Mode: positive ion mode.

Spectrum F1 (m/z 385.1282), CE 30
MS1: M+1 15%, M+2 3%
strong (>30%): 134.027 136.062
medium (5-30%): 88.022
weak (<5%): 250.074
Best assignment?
S-adenosylhomocysteine, C14H20N6O5S, [M+H]+, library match (level 2). SMILES Nc1ncnc2c1ncn2C1OC(CSCCC(N)C(=O)O)C(O)C1O. RT 616 s.

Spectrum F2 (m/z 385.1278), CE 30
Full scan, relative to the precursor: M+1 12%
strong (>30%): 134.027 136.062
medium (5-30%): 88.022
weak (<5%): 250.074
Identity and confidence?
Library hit: S-adenosylhomocysteine; C14H20N6O5S; [M+H]+; Nc1ncnc2c1ncn2C1OC(CSCCC(N)C(=O)O)C(O)C1O. Class: Nucleosides, nucleotides, and analogues / 5-deoxyribonucleosides. RT 609 s.

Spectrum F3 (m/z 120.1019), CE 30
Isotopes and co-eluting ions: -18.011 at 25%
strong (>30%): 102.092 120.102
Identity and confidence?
Ion formula C5H14NO2+; adduct and structure open. Likely class: Organonitrogen compounds. RT 608 s.
Chance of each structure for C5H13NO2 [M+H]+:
1-hydroxy-2-(trimethylazaniumyl)ethanolate, C[N+](C)(C)CC([O-])O: 0.47
other: 0.53

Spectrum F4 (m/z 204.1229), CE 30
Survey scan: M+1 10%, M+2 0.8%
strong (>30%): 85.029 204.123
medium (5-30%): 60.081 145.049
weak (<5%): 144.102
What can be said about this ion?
Ion formula C9H18NO4+; adduct and structure open. Likely class: Carboxylic acids and derivatives. RT 614 s.

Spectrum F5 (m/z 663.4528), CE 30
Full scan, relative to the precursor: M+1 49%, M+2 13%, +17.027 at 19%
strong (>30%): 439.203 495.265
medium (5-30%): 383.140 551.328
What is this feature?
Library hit: Tris(2,4-di-tert-butylphenyl)phosphate; C42H63O4P; [M+H]+; CC(C)(C)c1ccc(OP(=O)(Oc2ccc(C(C)(C)C)cc2C(C)(C)C)Oc2ccc(C(C)(C)C)cc2C(C)(C)C)c(C(C)(C)C)c1. RT 616 s.

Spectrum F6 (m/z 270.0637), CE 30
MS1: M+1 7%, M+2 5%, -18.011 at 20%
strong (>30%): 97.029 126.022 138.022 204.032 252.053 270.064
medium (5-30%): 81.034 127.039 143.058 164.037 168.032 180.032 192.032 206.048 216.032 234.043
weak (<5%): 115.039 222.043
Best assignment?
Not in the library, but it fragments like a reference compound (O=C(O)C(O)C(O)C(O)C(O)CNCCS(=O)(=O)O) offset by -34.0055 = -H2O2. Ion C8H16NO7S+, neutral C8H15NO7S. The formula is firmer than the structure. RT 611 s.

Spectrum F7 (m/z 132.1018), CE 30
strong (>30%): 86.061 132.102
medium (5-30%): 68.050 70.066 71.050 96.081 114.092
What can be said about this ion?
Likely formula C6H13NO2 ([M+H]+, ion C6H14NO2+). RT 614 s.
Chance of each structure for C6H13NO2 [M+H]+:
4-(2-hydroxyethylamino)but-2-en-1-ol, OCC=CCNCCO: 0.24
Leucine, CC(C)CC(N)C(=O)O: 0.03
other: 0.73

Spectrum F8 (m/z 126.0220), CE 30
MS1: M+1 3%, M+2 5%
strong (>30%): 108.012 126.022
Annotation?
Ion formula C2H8NO3S+; adduct and structure open. Possibly formed in the source. RT 612 s.

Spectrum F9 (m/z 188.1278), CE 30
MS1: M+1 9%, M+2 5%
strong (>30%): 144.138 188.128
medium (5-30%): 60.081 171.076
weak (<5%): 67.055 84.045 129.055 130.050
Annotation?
Ion formula C9H18NO3+; adduct and structure open. RT 617 s.

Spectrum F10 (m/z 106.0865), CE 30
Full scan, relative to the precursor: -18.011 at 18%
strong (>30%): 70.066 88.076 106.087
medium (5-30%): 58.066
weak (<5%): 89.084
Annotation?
Likely formula C4H11NO2 ([M+H]+, ion C4H12NO2+). RT 610 s.
Chance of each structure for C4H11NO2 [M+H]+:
Diethanolamine, OCCNCCO: 0.39
other: 0.61

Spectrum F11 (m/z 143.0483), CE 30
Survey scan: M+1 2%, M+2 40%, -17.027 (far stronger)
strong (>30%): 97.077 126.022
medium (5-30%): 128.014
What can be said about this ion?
Ion formula C2H11N2O3S+; adduct and structure open. RT 610 s.
Chance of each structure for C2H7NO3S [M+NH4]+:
Taurine, NCCS(=O)(=O)O: 0.28
other: 0.72

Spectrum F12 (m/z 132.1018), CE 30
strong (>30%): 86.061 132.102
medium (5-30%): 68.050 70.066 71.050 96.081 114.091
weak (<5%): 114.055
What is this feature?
Likely formula C6H13NO2 ([M+H]+, ion C6H14NO2+). RT 617 s.
Chance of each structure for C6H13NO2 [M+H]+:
2-(2-hydroxyethyl)pyrrolidin-3-ol, OCCC1NCCC1O: 0.24
4-(2-hydroxyethylamino)but-2-en-1-ol, OCC=CCNCCO: 0.10
2-(hydroxymethyl)piperidin-3-ol, OCC1NCCCC1O: 0.03
2-morpholin-3-ylethanol, OCCC1COCCN1: 0.03
other: 0.60

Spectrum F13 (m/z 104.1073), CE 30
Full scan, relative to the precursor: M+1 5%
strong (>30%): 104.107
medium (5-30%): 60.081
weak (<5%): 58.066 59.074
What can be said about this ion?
[M]+ of C5H14NO: Choline, C[N+](C)(C)CCO. Likely class: Organonitrogen compounds. RT 612 s.
Chance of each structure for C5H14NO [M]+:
Choline, C[N+](C)(C)CCO: 0.93
other: 0.07

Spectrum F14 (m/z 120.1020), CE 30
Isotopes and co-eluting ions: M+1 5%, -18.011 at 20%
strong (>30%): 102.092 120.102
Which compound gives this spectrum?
Ion formula C5H14NO2+; adduct and structure open. RT 612 s.
Chance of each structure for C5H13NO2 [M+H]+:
1-hydroxy-2-(trimethylazaniumyl)ethanolate, C[N+](C)(C)CC([O-])O: 0.47
other: 0.53

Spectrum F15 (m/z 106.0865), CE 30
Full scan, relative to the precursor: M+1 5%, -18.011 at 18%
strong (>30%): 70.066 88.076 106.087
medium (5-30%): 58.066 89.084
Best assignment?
Likely formula C4H11NO2 ([M+H]+, ion C4H12NO2+). RT 617 s.
Chance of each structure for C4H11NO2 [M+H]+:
Diethanolamine, OCCNCCO: 0.39
other: 0.61

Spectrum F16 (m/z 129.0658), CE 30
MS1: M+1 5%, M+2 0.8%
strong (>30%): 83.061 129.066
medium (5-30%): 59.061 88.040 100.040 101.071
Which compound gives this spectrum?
Ion formula C5H9N2O2+; adduct and structure open. Likely class: Carboxylic acids and derivatives. RT 617 s.

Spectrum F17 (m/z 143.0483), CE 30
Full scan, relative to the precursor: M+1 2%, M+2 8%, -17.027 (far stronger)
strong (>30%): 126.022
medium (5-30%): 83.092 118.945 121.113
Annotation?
Ion formula C2H11N2O3S+; adduct and structure open. RT 607 s.
Chance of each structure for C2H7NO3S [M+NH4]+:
Taurine, NCCS(=O)(=O)O: 0.27
other: 0.73

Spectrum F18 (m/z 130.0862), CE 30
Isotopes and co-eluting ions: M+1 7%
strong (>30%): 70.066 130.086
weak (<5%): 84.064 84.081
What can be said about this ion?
Ion formula C6H12NO2+; adduct and structure open. RT 616 s.
Chance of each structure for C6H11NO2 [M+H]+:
O=C(O)CC1CCCN1: 0.11
other: 0.89

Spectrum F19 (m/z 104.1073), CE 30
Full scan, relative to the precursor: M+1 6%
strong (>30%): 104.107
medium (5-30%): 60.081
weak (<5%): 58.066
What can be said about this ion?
[M]+ of C5H14NO: Choline, C[N+](C)(C)CCO. Likely class: Organonitrogen compounds. RT 616 s.
Chance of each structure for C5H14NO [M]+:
Choline, C[N+](C)(C)CCO: 0.93
other: 0.07

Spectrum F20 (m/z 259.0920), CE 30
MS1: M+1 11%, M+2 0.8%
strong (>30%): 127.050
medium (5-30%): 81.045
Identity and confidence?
Likely formula C10H14N2O6 ([M+H]+, ion C10H15N2O6+). RT 616 s.
Chance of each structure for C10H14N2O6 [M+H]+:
Imidazoleacetic acid riboside, O=C(O)Cc1cn(C2OC(CO)C(O)C2O)cn1: 0.45
other: 0.55

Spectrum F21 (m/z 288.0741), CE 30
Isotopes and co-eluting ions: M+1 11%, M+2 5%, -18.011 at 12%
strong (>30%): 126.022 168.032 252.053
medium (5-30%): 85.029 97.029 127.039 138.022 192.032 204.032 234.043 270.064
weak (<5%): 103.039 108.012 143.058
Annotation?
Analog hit: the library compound | O=S(=O)(O)CCNCC(O)C(O)C(O)CO | [M+H]+ | delta +27.9949 | +CO. Formula C8H17NO8S, [M+H]+. Treat the relationship as a lead only. RT 609 s.

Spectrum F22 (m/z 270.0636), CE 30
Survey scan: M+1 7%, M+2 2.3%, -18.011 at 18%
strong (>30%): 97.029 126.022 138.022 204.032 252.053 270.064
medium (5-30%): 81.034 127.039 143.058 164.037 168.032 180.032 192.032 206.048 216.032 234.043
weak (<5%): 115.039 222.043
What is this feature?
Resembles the [M+H]+ spectrum of a known compound (O=C(O)C(O)C(O)C(O)C(O)CNCCS(=O)(=O)O, m/z 304.0697); the precursor differs by -H2O2. That gives C8H15NO7S ([M+H]+). The scaffold is a hypothesis. RT 615 s.

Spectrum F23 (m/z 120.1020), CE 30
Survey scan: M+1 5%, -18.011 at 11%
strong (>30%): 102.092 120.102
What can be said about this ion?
Ion formula C5H14NO2+; adduct and structure open. Likely class: Organonitrogen compounds. RT 615 s.
Chance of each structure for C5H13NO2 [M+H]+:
1-hydroxy-2-(trimethylazaniumyl)ethanolate, C[N+](C)(C)CC([O-])O: 0.47
other: 0.53

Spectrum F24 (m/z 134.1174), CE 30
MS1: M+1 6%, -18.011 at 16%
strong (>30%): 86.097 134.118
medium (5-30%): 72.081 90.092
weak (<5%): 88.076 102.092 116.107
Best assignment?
Ion formula C6H16NO2+; adduct and structure open. Likely class: Organonitrogen compounds. RT 615 s.

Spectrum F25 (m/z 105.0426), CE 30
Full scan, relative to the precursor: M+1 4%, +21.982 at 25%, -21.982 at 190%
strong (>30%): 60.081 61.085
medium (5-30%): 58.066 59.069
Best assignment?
No annotation. RT 616 s.

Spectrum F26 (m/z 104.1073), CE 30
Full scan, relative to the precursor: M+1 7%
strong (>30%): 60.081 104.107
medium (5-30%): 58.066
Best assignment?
[M]+ of C5H14NO: Choline, C[N+](C)(C)CCO. Likely class: Organonitrogen compounds. RT 608 s.
Chance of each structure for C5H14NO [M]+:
Choline, C[N+](C)(C)CCO: 0.93
other: 0.07

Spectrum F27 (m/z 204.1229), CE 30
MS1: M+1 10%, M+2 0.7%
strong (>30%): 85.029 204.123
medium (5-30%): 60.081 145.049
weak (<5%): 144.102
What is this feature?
Ion formula C9H18NO4+; adduct and structure open. Likely class: Carboxylic acids and derivatives. RT 608 s.

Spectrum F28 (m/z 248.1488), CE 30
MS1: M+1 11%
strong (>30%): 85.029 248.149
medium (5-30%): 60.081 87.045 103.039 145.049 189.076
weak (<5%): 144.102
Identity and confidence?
C11H21NO5, seen as [M+H]+: CAR 4:0;O. Compound class: acylcarnitine. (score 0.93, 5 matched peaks). RT 612 s.

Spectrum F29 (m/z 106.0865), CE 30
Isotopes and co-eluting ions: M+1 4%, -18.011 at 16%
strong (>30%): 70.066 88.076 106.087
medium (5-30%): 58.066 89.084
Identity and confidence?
Likely formula C4H11NO2 ([M+H]+, ion C4H12NO2+). RT 613 s.
Chance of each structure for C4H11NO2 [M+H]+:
Diethanolamine, OCCNCCO: 0.39
other: 0.61

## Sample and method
Sample origin: Mus musculus
Mass spectrometer: Thermo Q Exactive HF-X Orbitrap
Genotype: wild type
Treatment: fed (control)
Method: HILIC positive mode
Material: Liver
Extract: acetonitrile/methanol/water 4/4/2
Run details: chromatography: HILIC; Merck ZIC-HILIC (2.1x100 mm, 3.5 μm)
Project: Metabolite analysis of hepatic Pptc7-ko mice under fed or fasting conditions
